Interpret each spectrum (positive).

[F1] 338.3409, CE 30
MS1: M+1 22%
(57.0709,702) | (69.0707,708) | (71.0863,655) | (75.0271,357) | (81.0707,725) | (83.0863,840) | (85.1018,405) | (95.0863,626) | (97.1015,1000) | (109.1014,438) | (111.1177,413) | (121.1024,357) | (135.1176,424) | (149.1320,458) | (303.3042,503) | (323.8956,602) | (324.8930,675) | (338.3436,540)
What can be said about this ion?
[M+H]+ of FA 22:1 amide, C22H43NO. Confidence 0.93. Elutes at 856 s.

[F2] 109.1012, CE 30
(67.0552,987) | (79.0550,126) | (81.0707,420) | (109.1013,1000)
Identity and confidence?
Composition C8H13+; not identified further. Confidence 1.00. Elutes at 844 s.

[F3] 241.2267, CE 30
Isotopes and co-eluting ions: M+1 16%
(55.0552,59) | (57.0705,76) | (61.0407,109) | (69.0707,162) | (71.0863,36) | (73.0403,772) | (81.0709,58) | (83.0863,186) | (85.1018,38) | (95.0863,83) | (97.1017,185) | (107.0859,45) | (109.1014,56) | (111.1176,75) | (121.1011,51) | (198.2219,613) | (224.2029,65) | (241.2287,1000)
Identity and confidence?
C14H29N2O+; most likely C14H28N2O as [M+H]+. No structure assigned. Confidence 0.88. Elutes at 844 s.
Ranked candidates for C14H28N2O [M+H]+: 0.08 5,5-dipentyl-1,3-diazinan-2-one, CCCCCC1(CCCCC)CNC(=O)NC1; 0.08 4-undecylimidazolidin-2-one, CCCCCCCCCCCC1CNC(=O)N1; 0.84 not listed

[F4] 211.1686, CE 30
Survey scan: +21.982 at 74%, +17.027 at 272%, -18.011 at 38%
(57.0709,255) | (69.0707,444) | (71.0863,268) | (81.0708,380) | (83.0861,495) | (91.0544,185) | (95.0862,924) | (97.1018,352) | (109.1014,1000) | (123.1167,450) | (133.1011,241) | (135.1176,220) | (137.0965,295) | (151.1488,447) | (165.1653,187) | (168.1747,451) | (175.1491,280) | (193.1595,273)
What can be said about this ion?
Composition C13H23O2+; not identified further. Confidence 0.98. Elutes at 872 s.

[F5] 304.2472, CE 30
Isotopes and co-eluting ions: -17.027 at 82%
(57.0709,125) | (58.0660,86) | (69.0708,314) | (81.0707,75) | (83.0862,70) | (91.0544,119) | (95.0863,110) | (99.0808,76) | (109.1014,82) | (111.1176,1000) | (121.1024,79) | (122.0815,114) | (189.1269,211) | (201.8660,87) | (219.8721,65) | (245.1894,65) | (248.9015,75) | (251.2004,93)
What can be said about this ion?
C16H34NO4+; most likely C16H30O4 as [M+NH4]+. No structure assigned. Confidence 0.91. Elutes at 871 s.
Ranked candidates for C16H30O4 [M+NH4]+: 0.12 2,2,4-Trimethyl-1,3-pentadienol diisobutyrate, CC(C)C(=O)OCC(C)(C)C(OC(=O)C(C)C)C(C)C; 0.88 not listed

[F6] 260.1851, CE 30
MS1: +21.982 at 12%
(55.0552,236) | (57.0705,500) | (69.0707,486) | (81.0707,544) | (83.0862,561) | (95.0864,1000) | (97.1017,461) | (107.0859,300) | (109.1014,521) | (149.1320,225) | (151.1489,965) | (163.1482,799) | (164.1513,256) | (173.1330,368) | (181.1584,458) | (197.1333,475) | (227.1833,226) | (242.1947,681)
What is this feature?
Composition C13H26NO4+; not identified further. Confidence 1.00. Elutes at 843 s.

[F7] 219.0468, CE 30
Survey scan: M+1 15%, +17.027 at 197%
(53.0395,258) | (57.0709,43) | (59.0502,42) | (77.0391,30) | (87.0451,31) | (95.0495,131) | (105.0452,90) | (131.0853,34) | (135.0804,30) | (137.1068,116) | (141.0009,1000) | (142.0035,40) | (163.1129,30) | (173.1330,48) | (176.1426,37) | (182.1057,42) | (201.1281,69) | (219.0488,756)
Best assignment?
[M+H]+ of C12H10O2S: Diphenylsulfone, O=S(=O)(c1ccccc1)c1ccccc1. Likely class: Benzene and substituted derivatives. Confidence 0.90. Elutes at 839 s.
Ranked candidates for C12H10O2S [M+H]+: 0.90 Diphenylsulfone, O=S(=O)(c1ccccc1)c1ccccc1; 0.10 not listed

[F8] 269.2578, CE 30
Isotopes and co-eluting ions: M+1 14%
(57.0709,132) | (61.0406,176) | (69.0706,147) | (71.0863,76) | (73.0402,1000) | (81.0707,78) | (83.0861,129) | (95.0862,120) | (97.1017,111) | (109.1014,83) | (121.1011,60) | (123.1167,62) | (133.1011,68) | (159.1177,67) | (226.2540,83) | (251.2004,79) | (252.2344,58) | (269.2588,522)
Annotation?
C16H33N2O+; most likely C16H32N2O as [M+H]+. No structure assigned. Confidence 0.80. Elutes at 863 s.

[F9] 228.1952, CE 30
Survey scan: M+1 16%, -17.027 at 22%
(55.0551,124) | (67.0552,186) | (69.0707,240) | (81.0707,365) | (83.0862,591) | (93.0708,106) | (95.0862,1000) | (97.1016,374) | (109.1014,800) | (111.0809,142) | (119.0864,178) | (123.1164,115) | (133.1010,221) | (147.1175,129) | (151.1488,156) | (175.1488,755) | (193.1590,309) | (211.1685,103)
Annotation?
Composition C13H26NO2+; not identified further. Likely class: Fatty Acyls. Confidence 1.00. Elutes at 874 s.

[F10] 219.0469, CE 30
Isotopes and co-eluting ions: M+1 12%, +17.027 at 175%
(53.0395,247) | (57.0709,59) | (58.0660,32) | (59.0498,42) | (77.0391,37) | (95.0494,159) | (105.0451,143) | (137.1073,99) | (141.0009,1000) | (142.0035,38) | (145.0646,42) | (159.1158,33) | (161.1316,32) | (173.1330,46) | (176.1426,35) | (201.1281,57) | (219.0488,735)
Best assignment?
Fragments: 141.0009 C6H5O2S+, 53.0395 C4H5+. [M+H]+ of C12H10O2S: Diphenylsulfone, O=S(=O)(c1ccccc1)c1ccccc1. Likely class: Benzene and substituted derivatives. Confidence 0.90. Elutes at 873 s.
Ranked candidates for C12H10O2S [M+H]+: 0.90 Diphenylsulfone, O=S(=O)(c1ccccc1)c1ccccc1; 0.10 not listed

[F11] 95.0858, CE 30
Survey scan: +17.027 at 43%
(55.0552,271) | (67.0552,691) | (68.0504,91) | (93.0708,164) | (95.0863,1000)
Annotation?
Composition C7H11+; not identified further. Confidence 0.99. Elutes at 855 s.

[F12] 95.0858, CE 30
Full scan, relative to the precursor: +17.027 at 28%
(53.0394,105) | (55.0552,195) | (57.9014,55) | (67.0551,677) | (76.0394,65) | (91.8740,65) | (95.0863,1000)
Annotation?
Composition C7H11+; not identified further. Confidence 1.00. Elutes at 877 s.

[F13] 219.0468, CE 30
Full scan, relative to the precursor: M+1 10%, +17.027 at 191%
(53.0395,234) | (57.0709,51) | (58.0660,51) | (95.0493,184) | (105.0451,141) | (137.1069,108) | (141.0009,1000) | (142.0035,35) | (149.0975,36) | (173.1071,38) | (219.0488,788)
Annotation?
Peaks explained: 141.0009 C6H5O2S+, 95.0493 C6H7O+, 53.0395 C4H5+. [M+H]+ of C12H10O2S: Diphenylsulfone, O=S(=O)(c1ccccc1)c1ccccc1. Likely class: Benzene and substituted derivatives. Confidence 0.91. Elutes at 851 s.
Ranked candidates for C12H10O2S [M+H]+: 0.91 Diphenylsulfone, O=S(=O)(c1ccccc1)c1ccccc1; 0.09 not listed

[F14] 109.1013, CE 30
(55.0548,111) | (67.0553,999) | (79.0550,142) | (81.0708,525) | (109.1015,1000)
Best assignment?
Composition C8H13+; not identified further. Confidence 1.00. Elutes at 867 s.

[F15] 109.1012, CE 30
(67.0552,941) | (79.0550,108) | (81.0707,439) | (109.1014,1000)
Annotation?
Composition C8H13+; not identified further. May be an in-source fragment. Confidence 1.00. Elutes at 855 s.

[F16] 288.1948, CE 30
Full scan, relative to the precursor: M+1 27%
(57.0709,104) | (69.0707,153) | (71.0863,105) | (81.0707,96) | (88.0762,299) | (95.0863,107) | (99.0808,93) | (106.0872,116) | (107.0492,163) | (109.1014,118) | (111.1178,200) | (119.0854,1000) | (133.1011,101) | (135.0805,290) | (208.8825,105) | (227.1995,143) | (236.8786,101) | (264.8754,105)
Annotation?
Composition C18H26NO2+; not identified further. Confidence 1.00. Elutes at 870 s.

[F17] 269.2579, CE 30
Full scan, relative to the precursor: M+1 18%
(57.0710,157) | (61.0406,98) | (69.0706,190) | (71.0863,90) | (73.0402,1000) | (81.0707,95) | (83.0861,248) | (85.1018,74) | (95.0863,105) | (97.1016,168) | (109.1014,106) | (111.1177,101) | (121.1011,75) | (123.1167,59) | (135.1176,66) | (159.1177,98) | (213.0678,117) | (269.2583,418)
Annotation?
C16H33N2O+; most likely C16H32N2O as [M+H]+. No structure assigned. Confidence 0.79. Elutes at 841 s.

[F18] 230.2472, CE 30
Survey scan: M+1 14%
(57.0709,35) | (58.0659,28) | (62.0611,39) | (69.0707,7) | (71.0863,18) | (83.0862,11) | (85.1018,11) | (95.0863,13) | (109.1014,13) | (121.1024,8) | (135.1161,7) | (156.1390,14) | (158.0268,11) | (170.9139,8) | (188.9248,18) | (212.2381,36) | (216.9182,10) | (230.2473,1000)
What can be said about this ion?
Composition C14H32NO+; not identified further. Confidence 0.99. Elutes at 841 s.

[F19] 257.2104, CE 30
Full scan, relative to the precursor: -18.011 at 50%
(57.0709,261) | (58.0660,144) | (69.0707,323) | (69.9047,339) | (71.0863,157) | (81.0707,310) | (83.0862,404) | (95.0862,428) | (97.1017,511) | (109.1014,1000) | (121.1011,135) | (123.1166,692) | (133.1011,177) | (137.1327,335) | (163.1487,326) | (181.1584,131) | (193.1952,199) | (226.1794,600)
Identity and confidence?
C15H29O3+; most likely C15H28O3 as [M+H]+. No structure assigned. Confidence 0.92. Elutes at 872 s.

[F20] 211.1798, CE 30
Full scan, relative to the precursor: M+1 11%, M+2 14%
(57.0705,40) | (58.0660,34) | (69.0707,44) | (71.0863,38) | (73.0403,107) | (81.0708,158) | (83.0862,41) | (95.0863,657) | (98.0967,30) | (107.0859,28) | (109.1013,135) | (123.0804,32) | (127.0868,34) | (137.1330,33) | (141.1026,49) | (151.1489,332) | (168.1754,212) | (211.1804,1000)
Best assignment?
C12H23N2O+; most likely C12H22N2O as [M+H]+. No structure assigned. Confidence 0.92. Elutes at 842 s.

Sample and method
Species: Homo sapiens
Mass spectrometer: Agilent 6545 QTOF
Strain: MDA-MB-231
Extract: 80% methanol
Material: breast cancer cells
Genotype: control (empty vector)
This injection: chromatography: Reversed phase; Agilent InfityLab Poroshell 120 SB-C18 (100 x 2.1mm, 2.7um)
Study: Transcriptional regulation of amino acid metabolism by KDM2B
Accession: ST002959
